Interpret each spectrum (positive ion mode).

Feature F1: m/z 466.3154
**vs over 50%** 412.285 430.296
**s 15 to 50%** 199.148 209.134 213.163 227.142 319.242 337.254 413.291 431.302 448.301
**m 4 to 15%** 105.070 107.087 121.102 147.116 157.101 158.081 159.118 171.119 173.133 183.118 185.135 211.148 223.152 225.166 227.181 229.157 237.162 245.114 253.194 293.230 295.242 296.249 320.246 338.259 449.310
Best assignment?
C26H43NO6, [M+H]+: glycocholic acid or an isomer (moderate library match). CC(CCC(=O)NCC(=O)O)C1CCC2C3C(O)CC4CC(O)CCC4(C)C3CC(O)C12C. RT = 319 s.
Assigned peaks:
  430.296: C26H40NO4+
  413.291: C23H41O6+
  412.285: C26H38NO3+
  337.254: C24H33O+
  319.242: C24H31+
  227.181: C17H23+
  227.142: C16H19O+
  225.166: C17H21+
  213.163: C16H21+
  211.148: C16H19+
  209.134: C16H17+
  199.148: C15H19+
  183.118: C14H15+
  173.133: C13H17+
  159.118: C12H15+
  158.081: C7H12NO3+
  157.101: C12H13+

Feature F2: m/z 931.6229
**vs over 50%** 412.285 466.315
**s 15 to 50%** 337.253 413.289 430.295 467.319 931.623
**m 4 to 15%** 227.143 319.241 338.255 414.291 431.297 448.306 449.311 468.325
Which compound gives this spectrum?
Ion formula C52H87N2O12+; adduct and structure open. Estimated probability 1.00. RT = 339 s.
Assigned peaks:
  931.623: precursor
  466.315: C26H44NO6+
  449.311: C23H45O8+
  448.306: C26H42NO5+
  431.297: C30H39O2+
  430.295: C26H40NO4+
  412.285: C26H38NO3+
  337.253: C24H33O+
  227.143: C16H19O+

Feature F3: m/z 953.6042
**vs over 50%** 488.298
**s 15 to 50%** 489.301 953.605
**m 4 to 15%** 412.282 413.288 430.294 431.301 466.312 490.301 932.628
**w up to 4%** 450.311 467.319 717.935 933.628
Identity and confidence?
Ion formula C52H86N2NaO12+; adduct and structure open. Estimated probability 1.00. RT = 340 s

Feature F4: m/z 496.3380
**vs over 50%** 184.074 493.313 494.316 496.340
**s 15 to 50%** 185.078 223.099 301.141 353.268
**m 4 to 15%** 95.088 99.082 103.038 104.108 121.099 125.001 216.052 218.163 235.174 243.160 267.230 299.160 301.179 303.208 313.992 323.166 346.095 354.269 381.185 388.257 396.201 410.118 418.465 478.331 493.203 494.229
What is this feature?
Lipid: LPC 16:0 (C24H50NO7P, [M+H]+). Branching and the place of the chain on the backbone are not determined. RT = 459 s.
Assigned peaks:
  496.340: precursor
  478.331: C24H49NO6P+
  353.268: C21H37O4+
  303.208: C16H32O3P+
  301.179: C12H30O6P+
  301.141: C11H26O7P+
  299.160: C12H28O6P+
  243.160: C13H23O4+
  184.074: C5H15NO4P+
  125.001: C2H6O4P+
  104.108: C5H14NO+
  103.038: C4H7O3+

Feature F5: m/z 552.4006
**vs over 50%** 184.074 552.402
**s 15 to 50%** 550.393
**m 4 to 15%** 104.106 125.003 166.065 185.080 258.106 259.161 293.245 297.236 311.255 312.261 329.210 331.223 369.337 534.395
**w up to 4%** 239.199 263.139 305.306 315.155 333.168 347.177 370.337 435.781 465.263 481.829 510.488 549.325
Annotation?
[M+H]+ of LPC 20:0, C28H58NO7P (rule-based lipid annotation). The spectrum gives chain length, not branching or attachment site. RT = 510 s.
Assigned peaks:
  552.402: precursor
  534.395: C28H57NO6P+
  369.337: C23H45O3+
  329.210: C14H34O6P+
  263.139: C12H24O4P+
  185.080: C9H13O4+
  184.074: C5H15NO4P+
  166.065: C12H8N+
  104.106: C5H14NO+

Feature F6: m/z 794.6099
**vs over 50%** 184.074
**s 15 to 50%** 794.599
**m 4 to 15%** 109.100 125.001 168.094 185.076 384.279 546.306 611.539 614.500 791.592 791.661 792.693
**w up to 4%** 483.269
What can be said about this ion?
ether phosphatidylcholine; PC O-38:5; C46H84NO7P; [M+H]+. RT = 532 s.
Assigned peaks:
  794.599: precursor
  611.539: C41H71O3+
  184.074: C5H15NO4P+
  125.001: C2H6O4P+

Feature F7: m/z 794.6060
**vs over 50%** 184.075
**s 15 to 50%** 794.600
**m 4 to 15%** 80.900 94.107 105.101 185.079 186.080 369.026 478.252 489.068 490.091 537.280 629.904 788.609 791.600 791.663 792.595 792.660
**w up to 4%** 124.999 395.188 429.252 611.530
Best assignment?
ether phosphatidylcholine; PC O-38:5; C46H84NO7P; [M+H]+. Sum composition; the individual chains are not resolved. RT = 537 s

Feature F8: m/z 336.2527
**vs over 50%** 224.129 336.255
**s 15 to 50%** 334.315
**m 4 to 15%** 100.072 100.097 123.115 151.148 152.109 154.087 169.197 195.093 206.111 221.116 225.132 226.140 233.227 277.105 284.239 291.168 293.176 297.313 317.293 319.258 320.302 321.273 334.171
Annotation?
Ion formula C20H34NO3+; adduct and structure open. Estimated probability 0.94. RT = 538 s.
Assigned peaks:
  336.255: precursor
  233.227: C17H29+
  224.129: C12H18NO3+
  221.116: C13H17O3+
  154.087: C8H12NO2+
  152.109: C9H14NO+
  151.148: C11H19+

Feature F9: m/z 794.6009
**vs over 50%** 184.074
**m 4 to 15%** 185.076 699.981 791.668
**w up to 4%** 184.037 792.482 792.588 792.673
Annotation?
Lipid: PC O-38:5 (C46H84NO7P, [M+H]+). RT = 542 s.
Assigned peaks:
  184.074: C5H15NO4P+

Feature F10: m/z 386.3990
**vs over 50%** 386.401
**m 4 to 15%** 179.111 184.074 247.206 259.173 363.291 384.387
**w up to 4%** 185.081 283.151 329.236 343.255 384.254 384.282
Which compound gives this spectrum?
Not annotated. RT = 571 s

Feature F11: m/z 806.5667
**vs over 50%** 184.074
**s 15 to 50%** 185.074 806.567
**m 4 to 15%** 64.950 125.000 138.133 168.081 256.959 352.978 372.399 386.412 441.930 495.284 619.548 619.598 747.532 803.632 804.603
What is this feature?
Lipid: PC 38:6 (C46H80NO8P, [M+H]+). RT = 575 s.
Assigned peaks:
  806.567: precursor
  747.532: C44H76O7P+
  184.074: C5H15NO4P+
  168.081: C12H10N+
  125.000: C2H6O4P+

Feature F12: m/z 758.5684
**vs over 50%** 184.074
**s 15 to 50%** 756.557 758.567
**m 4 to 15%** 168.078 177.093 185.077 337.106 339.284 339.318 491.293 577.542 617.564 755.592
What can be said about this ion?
Level 3: PC 34:2 | C42H80NO8P | [M+H]+. RT = 586 s.
Assigned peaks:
  758.567: precursor
  617.564: C37H78O4P+
  184.074: C5H15NO4P+
  168.078: C5H15NO3P+

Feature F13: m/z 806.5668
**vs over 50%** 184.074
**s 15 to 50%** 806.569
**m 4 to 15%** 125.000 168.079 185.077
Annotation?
Fragments are those of a phosphatidylcholine. Mass fits PC 38:6, C46H80NO8P, as [M+H]+. RT = 588 s.
Assigned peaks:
  806.569: precursor
  184.074: C5H15NO4P+
  168.079: C5H15NO3P+
  125.000: C2H6O4P+

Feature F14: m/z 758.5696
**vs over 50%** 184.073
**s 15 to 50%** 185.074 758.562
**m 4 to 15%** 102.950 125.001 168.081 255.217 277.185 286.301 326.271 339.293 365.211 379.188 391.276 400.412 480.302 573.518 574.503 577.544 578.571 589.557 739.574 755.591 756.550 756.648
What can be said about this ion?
[M+H]+ of PC 34:2, C42H80NO8P (rule-based lipid annotation). RT = 590 s.
Assigned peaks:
  758.562: precursor
  589.557: C39H73O3+
  578.571: C41H72N+
  326.271: C19H36NO3+
  184.073: C5H15NO4P+
  168.081: C12H10N+
  125.001: C2H6O4P+

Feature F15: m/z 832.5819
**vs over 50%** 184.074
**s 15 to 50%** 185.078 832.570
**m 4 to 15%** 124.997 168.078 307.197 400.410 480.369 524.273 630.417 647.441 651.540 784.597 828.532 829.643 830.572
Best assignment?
PC 40:7, C48H82NO8P, [M+H]+; phosphatidylcholine by its class-specific fragments. RT = 591 s.
Assigned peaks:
  651.540: C43H71O4+
  647.441: C38H64O6P+
  630.417: C33H61NO8P+
  480.369: C28H50NO5+
  184.074: C5H15NO4P+
  168.078: C5H15NO3P+

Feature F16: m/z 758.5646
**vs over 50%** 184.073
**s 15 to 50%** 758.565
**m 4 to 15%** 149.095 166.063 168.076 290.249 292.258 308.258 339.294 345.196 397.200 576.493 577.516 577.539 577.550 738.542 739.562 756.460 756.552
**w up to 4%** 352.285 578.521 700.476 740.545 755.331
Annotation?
Lipid: PC 34:2 (C42H80NO8P, [M+H]+). Sum composition; the individual chains are not resolved. RT = 609 s.
Assigned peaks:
  758.565: precursor
  577.539: C41H69O+
  308.258: C19H34NO2+
  290.249: C19H32NO+
  184.073: C5H15NO4P+
  166.063: C5H13NO3P+

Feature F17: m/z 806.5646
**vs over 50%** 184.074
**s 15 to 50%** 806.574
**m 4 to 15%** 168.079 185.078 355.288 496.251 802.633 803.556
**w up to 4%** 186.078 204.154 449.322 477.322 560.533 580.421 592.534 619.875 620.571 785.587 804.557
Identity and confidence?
PC 38:6, C46H80NO8P, [M+H]+; phosphatidylcholine by its class-specific fragments. RT = 621 s.
Assigned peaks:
  806.574: precursor
  496.251: C25H39NO7P+
  184.074: C5H15NO4P+
  168.079: C5H15NO3P+

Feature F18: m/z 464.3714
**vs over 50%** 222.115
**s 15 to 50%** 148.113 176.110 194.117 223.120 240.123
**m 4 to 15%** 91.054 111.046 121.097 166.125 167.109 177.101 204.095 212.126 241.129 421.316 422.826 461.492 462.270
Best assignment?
Ion formula C28H50NO4+; adduct and structure open. Class: Fatty Acyls. Estimated probability 0.93. RT = 634 s.
Assigned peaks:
  240.123: C12H18NO4+
  222.115: C12H16NO3+
  194.117: C11H16NO2+
  148.113: C10H14N+
  91.054: C7H7+

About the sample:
Sample origin: Tunicata
Instrument: Bruker Maxis qTOF
Preparation in this study: Tunicate extracts analysed on a Bruker Maxis qTOF mass spectrometer.
Run details: method: Bruker Maxis qTOF; material: tunicate extract; setting: South Africa marine collection
Study: South African Tunicate Collection
Tags: Tunicates
Repository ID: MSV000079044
